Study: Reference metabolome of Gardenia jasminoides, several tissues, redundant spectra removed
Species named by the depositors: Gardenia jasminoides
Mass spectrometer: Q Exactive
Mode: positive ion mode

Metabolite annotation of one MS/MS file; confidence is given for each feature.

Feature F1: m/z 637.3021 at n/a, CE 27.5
# High (above 33% of base peak)
637.3023 [precursor]; 545.2551 [C34H33N4O3+]; 605.2761 [C36H37N4O5+]
# Mid (8-33%)
535.2711 [C33H35N4O3+]; 503.2442; 573.2504 [C35H33N4O4+]; 485.2356 [C32H29N4O+]; 429.2088 [C29H25N4+]; 421.2387; 459.2194 [C30H27N4O+]; 517.2613
# Low (below 8%)
443.2251; 461.1940; 472.2266; 476.2194 [C27H30N3O5+]; 458.2495 [C33H32NO+]; 563.2650 [C34H35N4O4+]; 460.2278 [C32H30NO2+]; 406.2155; 420.2321; 488.2215; 415.1929 [C28H23N4+]; 405.2082; 457.2386; 445.1959 [C35H25+]; 513.2302; 444.2357; 475.2051
-> C37H41N4O6+; most likely C37H40N4O6 as [M+H]+. No structure assigned. Class: Tetrapyrroles and derivatives. Confidence 0.97.
Chance of each structure for C37H40N4O6 [M+H]+: C=Cc1c(C)c2cc3[nH]c(cc4nc(c(CC(=O)OC)c5nc(cc1[nH]2)C(C)=C5C(=O)OC)C(CCC(=O)OC)C4C)c(C)c3C=C, p=0.23; none of these, p=0.77

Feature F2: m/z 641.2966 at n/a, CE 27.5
# High (above 33% of base peak)
623.2867 [C36H39N4O6+]; 591.2604 [C35H35N4O5+]
# Mid (8-33%)
641.2871; 609.2692; 549.2503 [C33H33N4O4+]; 463.2114; 422.2427; 547.2691
# Low (below 8%)
545.2521; 434.2441 [C26H32N3O3+]; 477.2287; 407.2209; 550.2600 [C35H36NO5+]; 421.2391; 69.8919; 605.2756 [C36H37N4O5+]; 91.0548 [C7H7+]; 93.0705 [C7H9+]; 67.0551 [C5H7+]; 563.2646; 475.2119 [C29H31O6+]; 444.1917; 491.2446; 81.0706; 406.2129; 105.0701; 79.0549; 392.1995
-> C36H41N4O7+; most likely C36H40N4O7 as [M+H]+. No structure assigned. Class: Tetrapyrroles and derivatives. Confidence 0.95.

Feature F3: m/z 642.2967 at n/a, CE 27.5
# High (above 33% of base peak)
283.1541 [C15H23O5+]; 227.1279 [C12H19O4+]
# Mid (8-33%)
163.1119 [C11H15O+]; 135.1170 [C10H15+]; 145.1012 [C11H13+]; 95.0861 [C7H11+]; 107.0860 [C8H11+]; 93.0705 [C7H9+]
# Low (below 8%)
79.0549 [C6H7+]; 81.0706 [C6H9+]; 181.1224 [C11H17O2+]; 85.0292 [C4H5O2+]; 121.1015 [C9H13+]; 97.0290 [C5H5O2+]; 67.0551 [C5H7+]; 119.0857 [C9H11+]; 83.0861; 61.0293; 91.0398; 107.0497; 55.0551; 117.0701; 81.0342; 300.1600; 91.0548; 95.0497; 445.2075; 105.0705
-> C27H48NO16+; most likely C27H44O16 as [M+NH4]+. No structure assigned. Confidence 0.99.

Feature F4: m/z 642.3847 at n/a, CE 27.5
# High (above 33% of base peak)
283.1541 [C15H23O5+]; 67.0551 [C5H7+]; 229.1437 [C12H21O4+]; 81.0706 [C6H9+]; 109.1016 [C8H13+]; 55.0552 [C4H7+]
# Mid (8-33%)
163.1120 [C11H15O+]; 93.0705 [C7H9+]; 79.0549 [C6H7+]; 91.0549 [C7H7+]; 437.2529; 107.0860 [C8H11+]; 83.0862 [C6H11+]; 81.0343 [C5H5O+]; 57.0344 [C3H5O+]; 83.0498 [C5H7O+]; 209.1173 [C12H17O3+]; 145.1014 [C11H13+]; 624.2880; 97.1018 [C7H13+]; 119.0857 [C9H11+]; 135.1169 [C10H15+]; 95.0862 [C7H11+]; 125.0965 [C8H13O+]; 55.0187 [C3H3O+]; 173.1174 [C9H17O3+]; 85.0292 [C4H5O2+]; 399.2370
-> C33H56NO11+; most likely C33H52O11 as [M+NH4]+. No structure assigned. Confidence 0.97.

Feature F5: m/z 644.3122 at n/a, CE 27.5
# High (above 33% of base peak)
285.1696 [C15H25O5+]
# Mid (8-33%)
193.1225 [C12H17O2+]; 211.1329 [C12H19O3+]; 81.0342 [C5H5O+]; 267.1592 [C15H23O4+]; 85.0290 [C4H5O2+]; 83.0862 [C6H11+]; 95.0497 [C6H7O+]; 91.0548 [C7H7+]; 175.1119 [C12H15O+]
# Low (below 8%)
81.0706 [C6H9+]; 91.0396 [C3H7O3+]; 147.1169 [C11H15+]; 105.0704 [C8H9+]; 157.1013 [C12H13+]; 61.0292 [C2H5O2+]; 111.0808 [C7H11O+]; 79.0549 [C6H7+]; 97.0289 [C5H5O2+]; 119.0857 [C9H11+]; 163.0602 [C6H11O5+]; 83.0498 [C5H7O+]; 133.1015 [C10H13+]; 55.0550 [C4H7+]; 67.0550 [C5H7+]; 93.0704 [C7H9+]; 129.0702; 131.0854
-> C27H50NO16+; most likely C27H46O16 as [M+NH4]+. No structure assigned. Confidence 0.99.

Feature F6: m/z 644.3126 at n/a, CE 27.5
# High (above 33% of base peak)
285.1697 [C15H25O5+]
# Mid (8-33%)
81.0342 [C5H5O+]; 193.1225 [C12H17O2+]; 211.1330 [C12H19O3+]; 85.0291 [C4H5O2+]; 95.0497 [C6H7O+]; 91.0548 [C7H7+]; 83.0862 [C6H11+]
# Low (below 8%)
81.0706 [C6H9+]; 267.1593 [C15H23O4+]; 175.1119 [C12H15O+]; 147.1168 [C11H15+]; 105.0703 [C8H9+]; 119.0859 [C9H11+]; 157.1013 [C12H13+]; 67.0551 [C5H7+]; 79.0549 [C6H7+]; 61.0293 [C2H5O2+]; 83.0498 [C5H7O+]; 93.0704 [C7H9+]; 111.0809 [C7H11O+]; 91.0396 [C3H7O3+]; 57.0344 [C3H5O+]; 97.0290 [C5H5O2+]; 133.1014 [C10H13+]; 55.0551; 121.1014; 131.0857
-> C27H50NO16+; most likely C27H46O16 as [M+NH4]+. No structure assigned. Confidence 0.99.

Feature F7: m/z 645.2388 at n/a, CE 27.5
# High (above 33% of base peak)
187.1118 [C13H15O+]; 215.1066 [C14H15O2+]; 145.1012 [C11H13+]; 159.1169 [C12H15+]; 289.1432 [C17H21O4+]; 307.1540 [C17H23O5+]; 173.0962 [C12H13O+]; 105.0703 [C8H9+]; 121.0650 [C8H9O+]
# Mid (8-33%)
169.1011 [C13H13+]; 131.0856 [C10H11+]; 159.0807 [C11H11O+]; 93.0704 [C7H9+]; 483.1864 [C23H31O11+]; 85.0290 [C4H5O2+]; 91.0547 [C7H7+]; 197.0960 [C14H13O+]; 79.0549 [C6H7+]; 145.0648 [C10H9O+]; 469.2052; 143.0856 [C11H11+]; 97.0290 [C5H5O2+]; 117.0701 [C9H9+]; 233.1170 [C14H17O3+]; 95.0497 [C6H7O+]; 141.0184 [C6H5O4+]; 158.0724; 451.1966 [C23H31O9+]
-> Ion formula probably C29H41O16+. Confidence 0.87.

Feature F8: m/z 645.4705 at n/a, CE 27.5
# High (above 33% of base peak)
645.4703 [precursor]
# Low (below 8%)
333.2035 [C18H30NaO4+]; 389.2312 [C21H34NaO5+]; 57.0708 [C4H9+]; 71.0863 [C5H11+]; 81.0706 [C6H9+]; 70.0132; 67.0550 [C5H7+]; 533.4218 [C33H57O5+]; 85.1020 [C6H13+]; 95.0861 [C7H11+]; 69.0707 [C5H9+]; 55.0551 [C4H7+]; 57.0344 [C3H5O+]; 79.0547 [C6H7+]; 83.0862 [C6H11+]; 91.0548 [C7H7+]; 93.0705 [C7H9+]; 313.2737 [C19H37O3+]; 105.0706 [C8H9+]; 109.1011 [C8H13+]; 89.0605; 107.0864 [C8H11+]; 389.2766
-> C37H66NaO7+; most likely C37H66O7 as [M+Na]+. No structure assigned. Confidence 0.91.

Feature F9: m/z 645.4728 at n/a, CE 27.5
# High (above 33% of base peak)
179.1431 [C12H19O+]; 627.4622 [C39H63O6+]; 277.2163 [C18H29O2+]; 351.2529 [C21H35O4+]; 93.0705 [C7H9+]; 81.0706 [C6H9+]; 79.0549 [C6H7+]; 67.0551 [C5H7+]; 71.0863 [C5H11+]; 95.0861 [C7H11+]
# Mid (8-33%)
135.1169 [C10H15+]; 121.1016 [C9H13+]; 91.0548 [C7H7+]; 107.0860 [C8H11+]; 99.0810 [C6H11O+]; 105.0703 [C8H9+]; 119.0859 [C9H11+]; 55.0551 [C4H7+]; 161.1329 [C12H17+]; 109.1018 [C8H13+]; 69.0707 [C5H9+]; 151.1119 [C10H15O+]; 133.1012 [C10H13+]; 83.0862 [C6H11+]; 97.0651 [C6H9O+]; 149.1330 [C11H17+]; 107.0495 [C7H7O+]; 163.1116 [C11H15O+]
-> C39H65O7+; most likely C39H64O7 as [M+H]+. No structure assigned. Confidence 0.81.

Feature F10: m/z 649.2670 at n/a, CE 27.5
# High (above 33% of base peak)
649.2680 [precursor]
# Mid (8-33%)
487.2154 [C21H36NaO11+]
# Low (below 8%)
325.1624 [C15H26NaO6+]; 347.0973 [C14H19O10+]; 148.1124; 85.0291; 69.0343; 303.0519
-> C27H46NaO16+; most likely C27H46O16 as [M+Na]+. No structure assigned. Confidence 0.97.

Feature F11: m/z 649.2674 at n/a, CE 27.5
# High (above 33% of base peak)
649.2678 [precursor]
# Mid (8-33%)
487.2152 [C21H36NaO11+]
# Low (below 8%)
377.0180 [C7H14NaO16+]; 365.1057 [C12H22NaO11+]; 325.1631 [C15H26NaO6+]; 259.0781; 421.1328 [C15H26NaO12+]; 203.0527 [C6H12NaO6+]; 347.0948; 395.0307; 148.1125; 359.0096; 559.2015
-> C27H46NaO16+; most likely C27H46O16 as [M+Na]+. No structure assigned. Confidence 0.98.

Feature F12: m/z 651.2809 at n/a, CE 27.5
# High (above 33% of base peak)
619.2549 [C36H35N4O6+]; 559.2341 [C34H31N4O4+]
# Mid (8-33%)
651.2814 [precursor]; 531.2397; 587.2297 [C35H31N4O5+]; 499.2122 [C31H31O6+]; 429.2121
# Low (below 8%)
415.1936 [C28H23N4+]; 486.2039 [C28H28N3O5+]; 517.2228 [C31H33O7+]; 471.2231; 472.2309; 444.1884; 457.2061; 414.1859 [C30H24NO+]; 473.1936; 503.2469; 549.2504 [C33H33N4O4+]; 95.0842; 443.2246; 443.1811; 401.1759; 458.2104; 500.2284; 490.2012; 215.1255; 407.2207; 428.1982
-> C37H39N4O7+; most likely C37H38N4O7 as [M+H]+. No structure assigned. Class: Tetrapyrroles and derivatives. Confidence 0.96.
Chance of each structure for C37H38N4O7 [M+H]+: Petasiphyll A, C=Cc1c(C)c2cc3nc(c4c5[nH]c(cc6nc(cc1[nH]2)C(C=O)=C6CC)c(C)c5C(=O)C4(OC)C(=O)OC)C(CCC(=O)OC)C3C, p=0.13; C=Cc1c(C)c2cc3nc(c(C(=O)C(=O)OC)c4nc(cc5[nH]c(cc1[nH]2)c(C)c5CC)C(C)=C4C(=O)OC)C(CCC(=O)OC)=C3C (in silico), p=0.05; none of these, p=0.82

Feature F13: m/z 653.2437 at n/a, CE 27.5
# High (above 33% of base peak)
135.0441 [C8H7O2+]; 323.1277 [C20H19O4+]
# Mid (8-33%)
133.0649 [C9H9O+]; 161.0598 [C10H9O2+]; 131.0492 [C9H7O+]; 341.1384 [C20H21O5+]; 293.1170 [C19H17O3+]; 149.0597 [C9H9O2+]; 85.0291 [C4H5O2+]
# Low (below 8%)
187.0751 [C12H11O2+]; 97.0289 [C5H5O2+]; 201.0910 [C13H13O2+]; 69.0343 [C4H5O+]; 105.0702; 103.0546; 173.0599; 73.0292; 145.0646; 79.0548; 157.0649; 81.0341; 121.0651; 127.0391; 171.0802
-> The ion is C31H41O15+. Class: Lignan glycosides. Confidence 1.00.

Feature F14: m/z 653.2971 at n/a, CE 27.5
# High (above 33% of base peak)
653.2972 [precursor]; 503.2443; 465.2288; 535.2707
# Mid (8-33%)
579.2605 [C34H35N4O5+]; 621.2712 [C36H37N4O6+]; 594.2841 [C35H38N4O5+•]; 421.2390
# Low (below 8%)
405.2071; 479.2452; 406.2153; 551.2659 [C33H35N4O4+]; 420.2316; 433.1939; 488.2212; 391.1923; 480.2497 [C27H34N3O5+]; 419.2243 [C28H27N4+]; 452.2218; 561.2493 [C34H33N4O4+]; 473.1989 [C30H25N4O2+]; 507.2780; 436.1922 [C29H26NO3+]; 492.2146 [C27H30N3O6+]; 450.2070 [C30H28NO3+]; 487.2121 [C30H31O6+]; 491.2090; 390.1855 [C28H24NO+]
-> C37H41N4O7+; most likely C37H40N4O7 as [M+H]+. No structure assigned. Class: Tetrapyrroles and derivatives. Confidence 0.93.
Chance of each structure for C37H40N4O7 [M+H]+: C=Cc1c(C)c2cc3nc(c4c5nc(cc6[nH]c(cc1[nH]2)c(C)c6CC)C(C)=C5C(=O)OC4(OC)C(=O)OC)C(CCC(=O)OC)C3C, p=0.30; C=Cc1c2[nH]c(c1C)C=C1N=C(C(=C(O)C(=O)OC)C3=NC(=CC4=NC(=C2)C(C)=C4CC)C(C)=C3C(=O)OC)C(CCC(=O)OC)C1C, p=0.24; CCC1=C(C=O)c2cc3[nH]c(cc4nc(c5c6[nH]c(cc1n2)c(C)c6C(=O)C5(OC)C(=O)OC)C(CCC(=O)OC)C4C)c(C)c3CC (in silico), p=0.03; none of these, p=0.43

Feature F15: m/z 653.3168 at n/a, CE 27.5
# High (above 33% of base peak)
81.0342 [C5H5O+]; 283.1540 [C15H23O5+]; 227.1277 [C12H19O4+]; 163.1118 [C11H15O+]; 93.0704 [C7H9+]; 83.0497 [C5H7O+]; 67.0551 [C5H7+]; 653.3139 [precursor]
# Mid (8-33%)
635.3063 [C33H47O12+]; 79.0550 [C6H7+]; 109.0288 [C6H5O2+]; 81.0705 [C6H9+]; 111.0444 [C6H7O2+]; 97.0290 [C5H5O2+]; 181.1223 [C11H17O2+]; 91.0548 [C7H7+]; 107.0860 [C8H11+]; 427.1969 [C21H31O9+]; 145.1012 [C11H13+]; 153.1274 [C10H17O+]; 135.1169 [C10H15+]; 69.0343 [C4H5O+]; 55.0551 [C4H7+]; 127.0391 [C6H7O3+]; 107.0496 [C7H7O+]; 121.1015 [C9H13+]; 55.0187 [C3H3O+]; 191.1069 [C12H15O2+]
-> Level 4: C33H48O13 | [M+H]+.

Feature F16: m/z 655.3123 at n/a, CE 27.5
# High (above 33% of base peak)
655.3105 [precursor]
# Mid (8-33%)
549.2499 [C33H33N4O4+]; 521.2570 [C32H33N4O3+]; 595.2933 [C35H39N4O5+]; 609.2694
# Low (below 8%)
435.2190 [C28H27N4O+]; 434.2107; 463.2122 [C28H31O6+]; 462.2018; 433.2072; 407.2249 [C27H27N4+]; 563.2675 [C34H35N4O4+]; 581.2774 [C34H37N4O5+]; 419.1826 [C21H27N2O7+]; 509.2544; 449.1927; 475.2133; 447.2198 [C29H27N4O+]; 67.0549 [C5H7+]; 508.2515 [C36H32N2O+•]; 405.1715; 623.2889 [C36H39N4O6+]; 461.1987 [C29H25N4O2+]; 477.2269; 495.2391; 553.2459 [C32H33N4O5+]; 476.2191 [C27H30N3O5+]; 489.2265
-> C37H43N4O7+; most likely C37H42N4O7 as [M+H]+. No structure assigned. Class: Tetrapyrroles and derivatives. Confidence 0.93.

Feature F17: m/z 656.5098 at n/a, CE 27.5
# High (above 33% of base peak)
97.0654 [C6H9O+]; 313.2739 [C19H37O3+]; 507.4048 [C31H55O5+]; 81.0706 [C6H9+]; 69.0707 [C5H9+]; 67.0551 [C5H7+]; 95.0862 [C7H11+]; 115.0758 [C6H11O2+]; 57.0708 [C4H9+]; 93.0705 [C7H9+]; 79.0550 [C6H7+]; 273.1848 [C18H25O2+]; 71.0864 [C5H11+]; 91.0549 [C7H7+]
# Mid (8-33%)
105.0703 [C8H9+]; 107.0860 [C8H11+]; 71.0500 [C4H7O+]; 109.1016 [C8H13+]; 291.1952 [C18H27O3+]; 131.0859 [C10H11+]; 85.1018 [C6H13+]; 55.0551 [C4H7+]; 133.1016 [C10H13+]; 57.0344 [C3H5O+]; 603.4658; 83.0862 [C6H11+]; 119.0859 [C9H11+]; 347.2218 [C21H31O4+]
-> C37H70NO8+; most likely C37H66O8 as [M+NH4]+. No structure assigned. Class: Fatty Acyls. Confidence 0.99.
Chance of each structure for C37H66O8 [M+NH4]+: CCCCCCCCCCCCCCCC(=O)OCC(O)COC(=O)CC=CCC1C(O)CC(O)C1C=CC(O)CCCCC, p=0.08; Bullatalicin, CCCCCCCCCCC(O)C1CCC(C(O)CCC(O)C2CCC(CCCCCCCC(O)CC3=CC(C)OC3=O)O2)O1, p=0.04; none of these, p=0.88

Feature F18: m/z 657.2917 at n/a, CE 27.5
# High (above 33% of base peak)
625.2661 [C35H37N4O7+]; 613.3024 [C35H41N4O6+]; 597.2712 [C34H37N4O6+]
# Mid (8-33%)
581.2751; 537.2509; 423.2192 [C27H27N4O+]; 508.2469; 495.2375; 511.2711; 657.2903 [precursor]; 509.2591; 435.2198 [C28H27N4O+]; 510.2648 [C33H36NO4+]; 553.2829 [C33H37N4O4+]
# Low (below 8%)
538.2587; 598.2784; 545.3852; 479.2526; 467.2437 [C28H35O6+]; 461.2323; 493.2227 [C29H33O7+]; 570.2815; 409.2012 [C25H29O5+]; 421.2016 [C26H29O5+]; 463.2121 [C28H31O6+]; 436.2248; 454.2016 [C29H28NO4+]; 93.0704 [C7H9+]
-> C36H41N4O8+; most likely C36H40N4O8 as [M+H]+. No structure assigned. Class: Tetrapyrroles and derivatives. Confidence 0.90.

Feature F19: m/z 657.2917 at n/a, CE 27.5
# High (above 33% of base peak)
625.2652 [C35H37N4O7+]; 613.3016 [C35H41N4O6+]; 597.2698
# Mid (8-33%)
423.2172 [C26H31O5+]; 581.2765 [C34H37N4O5+]; 537.2509; 508.2472; 511.2726 [C31H35N4O3+]; 495.2373 [C27H33N3O6+•]; 509.2564 [C31H33N4O3+]; 657.2933 [precursor]; 510.2646 [C33H36NO4+]; 553.2846
# Low (below 8%)
461.2337; 538.2585; 435.2182; 409.2031; 479.2477; 598.2751; 583.2535; 493.2214; 465.2267; 454.2003; 494.2657 [C28H36N3O5+]; 523.2315; 451.2113; 59.0611 [C2H7N2+]; 477.2272
-> C36H41N4O8+; most likely C36H40N4O8 as [M+H]+. No structure assigned. Class: Tetrapyrroles and derivatives. Confidence 0.90.

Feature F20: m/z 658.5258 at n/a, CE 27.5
# High (above 33% of base peak)
313.2739 [C19H37O3+]; 67.0551 [C5H7+]; 229.1437 [C12H21O4+]; 109.1016 [C8H13+]; 81.0706 [C6H9+]; 467.3738 [C28H51O5+]; 95.0861 [C7H11+]; 57.0708 [C4H9+]
# Mid (8-33%)
507.4053; 71.0864 [C5H11+]; 275.2007 [C18H27O2+]; 587.4664; 69.0707 [C5H9+]; 93.0705 [C7H9+]; 349.2372 [C21H33O4+]; 227.1280 [C12H19O4+]; 83.0863 [C6H11+]; 107.0860 [C8H11+]; 269.1749 [C15H25O4+]; 79.0550 [C6H7+]; 55.0552 [C4H7+]; 605.4773 [C37H65O6+]; 367.2487; 85.1019 [C6H13+]; 91.0549 [C7H7+]; 119.0860 [C9H11+]; 105.0703 [C8H9+]; 57.0344 [C3H5O+]
-> C37H72NO8+; most likely C37H68O8 as [M+NH4]+. No structure assigned. Confidence 0.93.
